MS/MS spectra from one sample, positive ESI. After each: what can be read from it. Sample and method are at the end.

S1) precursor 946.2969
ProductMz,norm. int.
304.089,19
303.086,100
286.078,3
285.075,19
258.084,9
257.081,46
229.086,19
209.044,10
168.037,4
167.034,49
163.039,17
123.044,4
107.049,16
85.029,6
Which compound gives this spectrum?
C44H52NO22+; most likely C22H24O11 as [2M+NH4]+. No structure assigned. Class: Flavonoids. Another ion of the same compound would help confirm this. Eluted at 155 s.

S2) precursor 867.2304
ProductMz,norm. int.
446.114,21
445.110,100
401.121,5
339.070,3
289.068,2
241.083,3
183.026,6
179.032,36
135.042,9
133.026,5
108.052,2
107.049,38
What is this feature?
C40H44NaO20+; most likely C20H22O10 as [2M+Na]+. No structure assigned. Another ion of the same compound would help confirm this. Eluted at 155 s.

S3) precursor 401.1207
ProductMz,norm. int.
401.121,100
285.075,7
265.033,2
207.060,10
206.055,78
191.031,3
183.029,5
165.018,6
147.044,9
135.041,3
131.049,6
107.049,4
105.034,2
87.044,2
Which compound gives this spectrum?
C19H22NaO8+; most likely C19H22O8 as [M+Na]+. No structure assigned. Eluted at 158 s.
Chance of each structure for C19H22O8 [M+Na]+: 0.06 COc1cc(CO)cc(OC)c1OC(CO)C(O)c1ccc2c(c1)OCO2 (in silico) | 0.05 COc1cc(C(=O)C(CO)Oc2c(OC)cc(CO)cc2OC)ccc1O (in silico) | 0.89 something else

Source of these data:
Source: Mus musculus
Instrument: Q Exactive
Study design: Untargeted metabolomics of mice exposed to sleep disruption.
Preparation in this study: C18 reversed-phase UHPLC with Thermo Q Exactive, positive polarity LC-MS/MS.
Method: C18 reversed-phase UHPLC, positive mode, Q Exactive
Treatment: sleep disruption (group not specified)
Strain: C57BL/6N
Data set: ONR MouseStudy
